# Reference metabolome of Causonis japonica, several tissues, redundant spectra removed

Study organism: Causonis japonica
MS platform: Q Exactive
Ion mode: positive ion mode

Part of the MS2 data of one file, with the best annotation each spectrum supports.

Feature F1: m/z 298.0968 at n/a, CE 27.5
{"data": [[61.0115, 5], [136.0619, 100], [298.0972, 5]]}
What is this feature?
[M+H]+ of 5'-methylthioadenosine (C11H15N5O3S); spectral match. CSCC1OC(n2cnc3c(N)ncnc32)C(O)C1O. Belongs to Nucleosides, nucleotides, and analogues / 5-deoxyribonucleosides.
Fragment ions: 298.0972 C11H16N5O3S+ precursor | 136.0619 C5H6N5+ protonated adenine | 61.0115 C2H5S+

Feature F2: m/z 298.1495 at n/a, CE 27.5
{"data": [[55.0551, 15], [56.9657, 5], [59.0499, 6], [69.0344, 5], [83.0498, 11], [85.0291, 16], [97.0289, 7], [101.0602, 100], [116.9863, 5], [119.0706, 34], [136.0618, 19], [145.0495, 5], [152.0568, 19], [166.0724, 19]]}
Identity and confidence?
Likely formula C11H20O8 ([M+NH4]+, ion C11H24NO8+). Estimated probability 0.94.
Fragment ions: 145.0495 C6H9O4+ | 119.0706 C5H11O3+ | 101.0602 C5H9O2+ | 97.0289 C5H5O2+ | 85.0291 C4H5O2+ | 83.0498 C5H7O+ | 69.0344 C4H5O+ | 59.0499 C3H7O+ | 55.0551 C4H7+

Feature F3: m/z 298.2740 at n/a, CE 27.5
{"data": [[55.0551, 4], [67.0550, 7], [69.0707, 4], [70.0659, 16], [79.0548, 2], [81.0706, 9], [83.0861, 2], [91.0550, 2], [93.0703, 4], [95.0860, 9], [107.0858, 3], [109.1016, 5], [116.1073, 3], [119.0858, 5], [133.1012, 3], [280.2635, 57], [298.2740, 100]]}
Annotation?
The ion is C18H36NO2+. Estimated probability 1.00.
Structure candidates for C18H35NO2 [M+H]+, most likely first: CC(=O)C(C)CCCCCCCCC1CCC(O)C(C)N1, p=0.05 | Lepadin D, CCCC(O)CCCCC1CCCC2NC(C)C(O)CC12, p=0.04 | Cassine, CC(=O)CCCCCCCCCCC1CCC(O)C(C)N1, p=0.04 | something else, p=0.87
Fragment ions: 298.2740 C18H36NO2+ precursor | 280.2635 C18H34NO+ loss of H2O | 133.1012 C10H13+ | 119.0858 C9H11+ | 116.1073 C6H14NO+ | 109.1016 C8H13+ | 107.0858 C8H11+ | 95.0860 C7H11+ | 93.0703 C7H9+ | 91.0550 C7H7+ | 83.0861 C6H11+ | 81.0706 C6H9+ | 79.0548 C6H7+ | 70.0659 C4H8N+ | 69.0707 C5H9+ | 67.0550 C5H7+ | 55.0551 C4H7+

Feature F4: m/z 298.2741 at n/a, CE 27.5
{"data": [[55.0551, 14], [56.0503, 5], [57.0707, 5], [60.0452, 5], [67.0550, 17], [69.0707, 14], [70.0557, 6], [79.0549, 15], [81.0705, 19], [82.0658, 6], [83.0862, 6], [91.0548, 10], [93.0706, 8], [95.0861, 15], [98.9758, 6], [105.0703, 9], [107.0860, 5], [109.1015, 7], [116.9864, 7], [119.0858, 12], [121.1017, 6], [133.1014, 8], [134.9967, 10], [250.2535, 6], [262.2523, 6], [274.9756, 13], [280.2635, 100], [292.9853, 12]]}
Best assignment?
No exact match. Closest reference: SPB 17:1;O2 ([M+H]+ 286.2741), shifted by +12.0000 (+C). Likely C18H35NO2, observed as [M+H]+. The link is tentative.
Fragment ions: 280.2635 C18H34NO+ loss of H2O | 250.2535 C17H32N+ loss of CH4O2 | 133.1014 C10H13+ | 121.1017 C9H13+ | 119.0858 C9H11+ | 109.1015 C8H13+ | 107.0860 C8H11+ | 105.0703 C8H9+ | 95.0861 C7H11+ | 93.0706 C7H9+ | 91.0548 C7H7+ | 83.0862 C6H11+ | 82.0658 C5H8N+ | 81.0705 C6H9+ | 79.0549 C6H7+ | 69.0707 C5H9+ | 67.0550 C5H7+ | 60.0452 C2H6NO+ | 57.0707 C4H9+ | 56.0503 C3H6N+ | 55.0551 C4H7+

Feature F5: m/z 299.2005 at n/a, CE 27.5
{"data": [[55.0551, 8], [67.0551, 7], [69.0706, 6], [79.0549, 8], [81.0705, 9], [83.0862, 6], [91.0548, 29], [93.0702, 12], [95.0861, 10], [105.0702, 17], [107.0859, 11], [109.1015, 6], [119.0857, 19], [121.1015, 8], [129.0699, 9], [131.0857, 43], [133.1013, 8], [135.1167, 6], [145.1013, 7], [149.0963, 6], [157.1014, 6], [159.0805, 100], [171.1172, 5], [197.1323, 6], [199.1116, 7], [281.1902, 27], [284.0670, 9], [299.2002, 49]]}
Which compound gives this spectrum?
The ion is C20H27O2+. Estimated probability 1.00.
Fragment ions: 299.2002 C20H27O2+ precursor | 281.1902 C20H25O+ loss of H2O | 199.1116 C14H15O+ | 197.1323 C15H17+ | 171.1172 C13H15+ | 159.0805 C11H11O+ | 157.1014 C12H13+ | 149.0963 C10H13O+ | 145.1013 C11H13+ | 135.1167 C10H15+ | 133.1013 C10H13+ | 131.0857 C10H11+ | 129.0699 C10H9+ | 121.1015 C9H13+ | 119.0857 C9H11+ | 109.1015 C8H13+ | 107.0859 C8H11+ | 105.0702 C8H9+ | 95.0861 C7H11+ | 93.0702 C7H9+ | 91.0548 C7H7+ | 83.0862 C6H11+ | 81.0705 C6H9+ | 79.0549 C6H7+ | 69.0706 C5H9+ | 67.0551 C5H7+ | 55.0551 C4H7+

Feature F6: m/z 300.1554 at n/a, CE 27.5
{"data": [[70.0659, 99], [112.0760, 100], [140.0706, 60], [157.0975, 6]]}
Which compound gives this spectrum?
Likely formula C13H21N3O5 ([M+H]+, ion C13H22N3O5+). Likely class: Carboxylic acids and derivatives. Estimated probability 0.95.
Structure candidates for C13H21N3O5 [M+H]+, most likely first: COC(=O)C(CCC(N)=O)NC(=O)C1CCCN1C(C)=O (in silico), p=0.20 | something else, p=0.80
Fragment ions: 157.0975 C7H13N2O2+ | 140.0706 C7H10NO2+ | 112.0760 C6H10NO+ | 70.0659 C4H8N+

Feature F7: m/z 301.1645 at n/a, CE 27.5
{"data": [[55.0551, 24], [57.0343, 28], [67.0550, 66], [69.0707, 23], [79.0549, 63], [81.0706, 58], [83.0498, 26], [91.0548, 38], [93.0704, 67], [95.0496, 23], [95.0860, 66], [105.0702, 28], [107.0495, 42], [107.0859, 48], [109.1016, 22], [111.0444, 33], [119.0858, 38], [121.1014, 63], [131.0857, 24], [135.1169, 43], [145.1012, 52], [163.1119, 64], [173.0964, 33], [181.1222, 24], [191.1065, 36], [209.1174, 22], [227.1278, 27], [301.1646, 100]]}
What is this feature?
Level 4: C15H24O6 | [M+H]+.
Fragment ions: 301.1646 C15H25O6+ precursor | 227.1278 C12H19O4+ loss of C3H6O2 | 209.1174 C12H17O3+ loss of C3H8O3 | 191.1065 C12H15O2+ | 181.1222 C11H17O2+ | 173.0964 C12H13O+ | 163.1119 C11H15O+ | 145.1012 C11H13+ | 135.1169 C10H15+ | 131.0857 C10H11+ | 121.1014 C9H13+ | 119.0858 C9H11+ | 111.0444 C6H7O2+ | 109.1016 C8H13+ | 107.0859 C8H11+ | 107.0495 C7H7O+ | 105.0702 C8H9+ | 95.0860 C7H11+ | 95.0496 C6H7O+ | 93.0704 C7H9+ | 91.0548 C7H7+ | 83.0498 C5H7O+ | 81.0706 C6H9+ | 79.0549 C6H7+ | 69.0707 C5H9+ | 67.0550 C5H7+ | 57.0343 C3H5O+ | 55.0551 C4H7+

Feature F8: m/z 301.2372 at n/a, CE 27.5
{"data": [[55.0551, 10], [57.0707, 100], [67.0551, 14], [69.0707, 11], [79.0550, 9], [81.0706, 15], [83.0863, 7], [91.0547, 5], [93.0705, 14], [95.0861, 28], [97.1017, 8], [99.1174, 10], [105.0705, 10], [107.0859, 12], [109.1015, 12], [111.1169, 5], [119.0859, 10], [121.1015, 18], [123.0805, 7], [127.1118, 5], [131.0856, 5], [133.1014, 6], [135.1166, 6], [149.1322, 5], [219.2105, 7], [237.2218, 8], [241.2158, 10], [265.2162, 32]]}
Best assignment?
Likely formula C17H32O4 ([M+H]+, ion C17H33O4+). Estimated probability 0.90.
Fragment ions: 265.2162 C17H29O2+ loss of 2 H2O | 241.2158 C15H29O2+ loss of C2H4O2 | 237.2218 C16H29O+ loss of CH2O2 + H2O | 219.2105 C16H27+ loss of CH6O4 | 149.1322 C11H17+ | 135.1166 C10H15+ | 133.1014 C10H13+ | 131.0856 C10H11+ | 127.1118 C8H15O+ | 123.0805 C8H11O+ | 121.1015 C9H13+ | 119.0859 C9H11+ | 111.1169 C8H15+ | 109.1015 C8H13+ | 107.0859 C8H11+ | 105.0705 C8H9+ | 99.1174 C7H15+ | 97.1017 C7H13+ | 95.0861 C7H11+ | 93.0705 C7H9+ | 91.0547 C7H7+ | 83.0863 C6H11+ | 81.0706 C6H9+ | 79.0550 C6H7+ | 69.0707 C5H9+ | 67.0551 C5H7+ | 57.0707 C4H9+ | 55.0551 C4H7+

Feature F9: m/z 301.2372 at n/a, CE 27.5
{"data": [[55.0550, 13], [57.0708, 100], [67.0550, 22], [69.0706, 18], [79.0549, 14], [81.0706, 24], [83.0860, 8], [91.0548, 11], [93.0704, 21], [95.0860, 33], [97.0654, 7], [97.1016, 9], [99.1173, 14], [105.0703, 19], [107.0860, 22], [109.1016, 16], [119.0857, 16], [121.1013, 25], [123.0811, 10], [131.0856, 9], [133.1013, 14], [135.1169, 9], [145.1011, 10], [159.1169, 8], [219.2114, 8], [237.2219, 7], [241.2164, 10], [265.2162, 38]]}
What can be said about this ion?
Likely formula C17H32O4 ([M+H]+, ion C17H33O4+). Estimated probability 0.90.
Fragment ions: 265.2162 C17H29O2+ loss of 2 H2O | 241.2164 C15H29O2+ loss of C2H4O2 | 237.2219 C16H29O+ loss of CH2O2 + H2O | 219.2114 C16H27+ loss of CH6O4 | 159.1169 C12H15+ | 145.1011 C11H13+ | 135.1169 C10H15+ | 133.1013 C10H13+ | 131.0856 C10H11+ | 123.0811 C8H11O+ | 121.1013 C9H13+ | 119.0857 C9H11+ | 109.1016 C8H13+ | 107.0860 C8H11+ | 105.0703 C8H9+ | 99.1173 C7H15+ | 97.1016 C7H13+ | 97.0654 C6H9O+ | 95.0860 C7H11+ | 93.0704 C7H9+ | 91.0548 C7H7+ | 83.0860 C6H11+ | 81.0706 C6H9+ | 79.0549 C6H7+ | 69.0706 C5H9+ | 67.0550 C5H7+ | 57.0708 C4H9+ | 55.0550 C4H7+

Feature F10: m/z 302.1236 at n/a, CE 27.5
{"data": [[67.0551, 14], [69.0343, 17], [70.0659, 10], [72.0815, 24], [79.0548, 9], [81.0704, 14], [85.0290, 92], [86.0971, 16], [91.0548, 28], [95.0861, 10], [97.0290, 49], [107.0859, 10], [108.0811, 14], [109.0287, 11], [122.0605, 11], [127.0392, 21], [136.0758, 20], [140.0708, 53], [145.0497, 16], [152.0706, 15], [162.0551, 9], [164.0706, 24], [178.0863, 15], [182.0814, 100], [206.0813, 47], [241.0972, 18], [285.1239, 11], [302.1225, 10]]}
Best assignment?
Likely formula C13H19NO7 ([M+H]+, ion C13H20NO7+). Estimated probability 0.95.
Structure candidates for C13H19NO7 [M+H]+, most likely first: CCC1=C(C)C(=O)N(C2OC(CO)C(O)C(O)C2O)C1=O, p=0.35 | something else, p=0.65
Fragment ions: 302.1225 C13H20NO7+ precursor | 206.0813 C11H12NO3+ loss of C2H8O4 | 182.0814 C9H12NO3+ | 178.0863 C10H12NO2+ | 164.0706 C9H10NO2+ | 162.0551 C9H8NO2+ | 152.0706 C8H10NO2+ | 145.0497 C6H9O4+ | 140.0708 C7H10NO2+ | 136.0758 C8H10NO+ | 127.0392 C6H7O3+ | 122.0605 C7H8NO+ | 109.0287 C6H5O2+ | 108.0811 C7H10N+ | 107.0859 C8H11+ | 97.0290 C5H5O2+ | 95.0861 C7H11+ | 91.0548 C7H7+ | 86.0971 C5H12N+ | 85.0290 C4H5O2+ | 81.0704 C6H9+ | 79.0548 C6H7+ | 72.0815 C4H10N+ | 70.0659 C4H8N+ | 69.0343 C4H5O+ | 67.0551 C5H7+

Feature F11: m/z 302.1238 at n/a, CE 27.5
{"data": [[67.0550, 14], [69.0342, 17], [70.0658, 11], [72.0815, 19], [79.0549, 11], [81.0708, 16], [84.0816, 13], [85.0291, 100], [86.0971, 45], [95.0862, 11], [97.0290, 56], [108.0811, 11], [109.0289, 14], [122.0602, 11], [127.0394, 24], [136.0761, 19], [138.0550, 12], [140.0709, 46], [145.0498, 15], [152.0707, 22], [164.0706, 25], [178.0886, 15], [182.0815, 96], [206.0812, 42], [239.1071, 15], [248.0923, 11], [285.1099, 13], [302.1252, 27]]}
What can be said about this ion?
Likely formula C13H19NO7 ([M+H]+, ion C13H20NO7+). Estimated probability 0.94.
Structure candidates for C13H19NO7 [M+H]+, most likely first: CCC1=C(C)C(=O)N(C2OC(CO)C(O)C(O)C2O)C1=O, p=0.35 | something else, p=0.65
Fragment ions: 302.1252 C13H20NO7+ precursor | 248.0923 C13H14NO4+ loss of 3 H2O | 206.0812 C11H12NO3+ loss of C2H8O4 | 182.0815 C9H12NO3+ | 164.0706 C9H10NO2+ | 152.0707 C8H10NO2+ | 145.0498 C6H9O4+ | 140.0709 C7H10NO2+ | 138.0550 C7H8NO2+ | 136.0761 C8H10NO+ | 127.0394 C6H7O3+ | 122.0602 C7H8NO+ | 109.0289 C6H5O2+ | 108.0811 C7H10N+ | 97.0290 C5H5O2+ | 95.0862 C7H11+ | 86.0971 C5H12N+ | 85.0291 C4H5O2+ | 84.0816 C5H10N+ | 81.0708 C6H9+ | 79.0549 C6H7+ | 72.0815 C4H10N+ | 70.0658 C4H8N+ | 69.0342 C4H5O+ | 67.0550 C5H7+

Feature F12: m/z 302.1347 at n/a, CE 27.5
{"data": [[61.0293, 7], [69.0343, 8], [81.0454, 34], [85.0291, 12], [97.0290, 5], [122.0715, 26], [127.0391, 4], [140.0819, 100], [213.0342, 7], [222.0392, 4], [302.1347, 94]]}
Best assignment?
Likely formula C12H19N3O6 ([M+H]+, ion C12H20N3O6+). Likely class: Organooxygen compounds. Estimated probability 0.93.
Structure candidates for C12H19N3O6 [M+H]+, most likely first: Cc1ncc(COC2OC(CO)C(O)C(O)C2O)c(N)n1 (in silico), p=0.16 | something else, p=0.84
Fragment ions: 302.1347 C12H20N3O6+ precursor | 140.0819 C6H10N3O+ | 127.0391 C6H7O3+ | 122.0715 C6H8N3+ | 97.0290 C5H5O2+ | 85.0291 C4H5O2+ | 81.0454 C4H5N2+ | 69.0343 C4H5O+ | 61.0293 C2H5O2+

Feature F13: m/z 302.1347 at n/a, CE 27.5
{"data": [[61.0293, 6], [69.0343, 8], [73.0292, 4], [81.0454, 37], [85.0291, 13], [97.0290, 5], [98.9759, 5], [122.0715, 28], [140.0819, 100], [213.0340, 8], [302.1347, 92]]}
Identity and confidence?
Likely formula C12H19N3O6 ([M+H]+, ion C12H20N3O6+). Likely class: Organooxygen compounds. Estimated probability 0.93.
Structure candidates for C12H19N3O6 [M+H]+, most likely first: Cc1ncc(COC2OC(CO)C(O)C(O)C2O)c(N)n1 (in silico), p=0.16 | something else, p=0.84
Fragment ions: 302.1347 C12H20N3O6+ precursor | 140.0819 C6H10N3O+ | 122.0715 C6H8N3+ | 97.0290 C5H5O2+ | 85.0291 C4H5O2+ | 81.0454 C4H5N2+ | 73.0292 C3H5O2+ | 69.0343 C4H5O+ | 61.0293 C2H5O2+

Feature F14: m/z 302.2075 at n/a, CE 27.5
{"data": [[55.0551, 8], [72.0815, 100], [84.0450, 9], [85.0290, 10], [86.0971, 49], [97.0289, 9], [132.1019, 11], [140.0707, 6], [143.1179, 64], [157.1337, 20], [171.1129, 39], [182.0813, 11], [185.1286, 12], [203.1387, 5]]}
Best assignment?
Likely formula C14H27N3O4 ([M+H]+, ion C14H28N3O4+). Estimated probability 0.95.
Structure candidates for C14H27N3O4 [M+H]+, most likely first: Ala-Val-Ile, CCC(C)C(NC(=O)C(NC(=O)C(C)N)C(C)C)C(=O)O, p=0.17 | Ala-Val-Leu, CC(C)CC(NC(=O)C(NC(=O)C(C)N)C(C)C)C(=O)O, p=0.12 | something else, p=0.71
Fragment ions: 203.1387 C9H19N2O3+ loss of C5H9NO | 185.1286 C9H17N2O2+ | 171.1129 C8H15N2O2+ | 157.1337 C8H17N2O+ | 143.1179 C7H15N2O+ | 140.0707 C7H10NO2+ | 132.1019 C6H14NO2+ | 97.0289 C5H5O2+ | 86.0971 C5H12N+ | 85.0290 C4H5O2+ | 84.0450 C4H6NO+ | 72.0815 C4H10N+ | 55.0551 C4H7+

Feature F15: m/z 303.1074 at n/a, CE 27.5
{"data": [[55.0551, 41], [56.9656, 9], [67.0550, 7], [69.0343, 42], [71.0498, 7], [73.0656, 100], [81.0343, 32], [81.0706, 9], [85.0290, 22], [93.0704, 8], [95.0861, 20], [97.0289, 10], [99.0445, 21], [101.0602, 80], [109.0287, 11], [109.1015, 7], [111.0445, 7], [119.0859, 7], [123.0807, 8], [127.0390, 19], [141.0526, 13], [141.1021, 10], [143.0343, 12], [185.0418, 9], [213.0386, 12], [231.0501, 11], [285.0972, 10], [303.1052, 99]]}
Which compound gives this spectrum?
No confident match or formula.

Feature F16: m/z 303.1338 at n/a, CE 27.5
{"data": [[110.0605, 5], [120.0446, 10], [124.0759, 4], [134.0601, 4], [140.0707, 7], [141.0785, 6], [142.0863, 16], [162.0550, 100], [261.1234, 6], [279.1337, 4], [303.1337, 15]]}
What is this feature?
The ion is C16H19N2O4+. Estimated probability 0.99.
Fragment ions: 303.1337 C16H19N2O4+ precursor | 261.1234 C14H17N2O3+ loss of C2H2O | 162.0550 C9H8NO2+ | 142.0863 C7H12NO2+ | 140.0707 C7H10NO2+ | 134.0601 C8H8NO+ | 124.0759 C7H10NO+ | 120.0446 C7H6NO+ | 110.0605 C6H8NO+

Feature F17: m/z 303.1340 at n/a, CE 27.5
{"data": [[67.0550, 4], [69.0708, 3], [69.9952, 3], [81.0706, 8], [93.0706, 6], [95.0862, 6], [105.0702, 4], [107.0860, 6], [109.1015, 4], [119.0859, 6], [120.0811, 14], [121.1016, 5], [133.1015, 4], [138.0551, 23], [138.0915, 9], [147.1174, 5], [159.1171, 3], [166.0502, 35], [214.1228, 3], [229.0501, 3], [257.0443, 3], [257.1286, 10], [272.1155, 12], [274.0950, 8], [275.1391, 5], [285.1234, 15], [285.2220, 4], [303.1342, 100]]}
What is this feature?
Level 4: C16H18N2O4 | [M+H]+.
Fragment ions: 303.1342 C16H19N2O4+ precursor | 285.1234 C16H17N2O3+ loss of H2O | 275.1391 C15H19N2O3+ loss of CO | 274.0950 C14H14N2O4+• | 272.1155 C15H16N2O3+• | 257.1286 C15H17N2O2+ loss of CH2O2 | 229.0501 C13H9O4+ loss of C3H10N2 | 214.1228 C14H16NO+ loss of C2H3NO3 | 166.0502 C8H8NO3+ | 159.1171 C12H15+ | 147.1174 C11H15+ | 138.0915 C8H12NO+ | 138.0551 C7H8NO2+ | 133.1015 C10H13+ | 121.1016 C9H13+ | 120.0811 C8H10N+ | 119.0859 C9H11+ | 109.1015 C8H13+ | 107.0860 C8H11+ | 105.0702 C8H9+ | 95.0862 C7H11+ | 93.0706 C7H9+ | 81.0706 C6H9+ | 69.0708 C5H9+ | 67.0550 C5H7+

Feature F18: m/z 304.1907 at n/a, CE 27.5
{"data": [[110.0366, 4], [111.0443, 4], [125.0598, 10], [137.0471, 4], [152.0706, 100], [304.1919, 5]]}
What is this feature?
The ion is C18H26NO3+. Estimated probability 0.99.
Fragment ions: 304.1919 C18H26NO3+ precursor | 152.0706 C8H10NO2+ | 125.0598 C7H9O2+ | 111.0443 C6H7O2+

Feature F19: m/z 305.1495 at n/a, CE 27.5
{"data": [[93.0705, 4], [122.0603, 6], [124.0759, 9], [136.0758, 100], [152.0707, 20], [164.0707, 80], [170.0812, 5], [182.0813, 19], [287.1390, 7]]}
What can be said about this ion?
The ion is C16H21N2O4+. Likely class: Pyridines and derivatives. Estimated probability 1.00.
Fragment ions: 287.1390 C16H19N2O3+ loss of H2O | 182.0813 C9H12NO3+ | 170.0812 C8H12NO3+ | 164.0707 C9H10NO2+ | 152.0707 C8H10NO2+ | 136.0758 C8H10NO+ | 124.0759 C7H10NO+ | 122.0603 C7H8NO+ | 93.0705 C7H9+

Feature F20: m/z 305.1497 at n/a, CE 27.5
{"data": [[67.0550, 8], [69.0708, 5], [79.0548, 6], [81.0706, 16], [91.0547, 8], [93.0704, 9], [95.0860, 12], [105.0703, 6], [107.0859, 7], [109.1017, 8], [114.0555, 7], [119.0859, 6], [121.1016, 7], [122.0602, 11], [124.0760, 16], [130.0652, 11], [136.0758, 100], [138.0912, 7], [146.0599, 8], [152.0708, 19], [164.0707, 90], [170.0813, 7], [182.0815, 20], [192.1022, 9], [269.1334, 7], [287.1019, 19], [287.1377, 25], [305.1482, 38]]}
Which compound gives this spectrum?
The ion is C16H21N2O4+. Likely class: Pyridines and derivatives. Estimated probability 1.00.
Fragment ions: 305.1482 C16H21N2O4+ precursor | 192.1022 C11H14NO2+ | 182.0815 C9H12NO3+ | 170.0813 C8H12NO3+ | 164.0707 C9H10NO2+ | 152.0708 C8H10NO2+ | 146.0599 C9H8NO+ | 138.0912 C8H12NO+ | 136.0758 C8H10NO+ | 130.0652 C9H8N+ | 124.0760 C7H10NO+ | 122.0602 C7H8NO+ | 121.1016 C9H13+ | 119.0859 C9H11+ | 114.0555 C5H8NO2+ | 109.1017 C8H13+ | 107.0859 C8H11+ | 105.0703 C8H9+ | 95.0860 C7H11+ | 93.0704 C7H9+ | 91.0547 C7H7+ | 81.0706 C6H9+ | 79.0548 C6H7+ | 69.0708 C5H9+ | 67.0550 C5H7+

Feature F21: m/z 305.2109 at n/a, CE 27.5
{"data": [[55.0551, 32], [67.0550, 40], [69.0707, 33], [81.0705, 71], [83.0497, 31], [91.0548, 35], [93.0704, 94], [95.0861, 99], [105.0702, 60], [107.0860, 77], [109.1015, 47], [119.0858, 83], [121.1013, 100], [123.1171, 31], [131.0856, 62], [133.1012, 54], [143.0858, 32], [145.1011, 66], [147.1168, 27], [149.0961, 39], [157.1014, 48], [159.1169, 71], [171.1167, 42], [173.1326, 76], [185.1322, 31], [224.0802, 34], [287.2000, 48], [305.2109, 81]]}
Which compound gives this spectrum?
The ion is C19H29O3+. Estimated probability 1.00.
Fragment ions: 305.2109 C19H29O3+ precursor | 185.1322 C14H17+ | 173.1326 C13H17+ | 171.1167 C13H15+ | 159.1169 C12H15+ | 157.1014 C12H13+ | 149.0961 C10H13O+ | 147.1168 C11H15+ | 145.1011 C11H13+ | 143.0858 C11H11+ | 133.1012 C10H13+ | 131.0856 C10H11+ | 123.1171 C9H15+ | 121.1013 C9H13+ | 119.0858 C9H11+ | 109.1015 C8H13+ | 107.0860 C8H11+ | 105.0702 C8H9+ | 95.0861 C7H11+ | 93.0704 C7H9+ | 91.0548 C7H7+ | 83.0497 C5H7O+ | 81.0705 C6H9+ | 69.0707 C5H9+ | 67.0550 C5H7+ | 55.0551 C4H7+

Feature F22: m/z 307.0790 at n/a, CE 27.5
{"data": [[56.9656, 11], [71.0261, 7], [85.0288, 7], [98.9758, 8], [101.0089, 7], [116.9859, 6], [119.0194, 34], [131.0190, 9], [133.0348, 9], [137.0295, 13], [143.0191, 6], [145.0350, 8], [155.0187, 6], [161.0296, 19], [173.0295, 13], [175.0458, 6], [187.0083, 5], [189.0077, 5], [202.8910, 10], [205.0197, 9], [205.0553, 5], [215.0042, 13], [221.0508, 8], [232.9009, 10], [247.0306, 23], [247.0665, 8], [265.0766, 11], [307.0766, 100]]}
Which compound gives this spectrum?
Unknown.
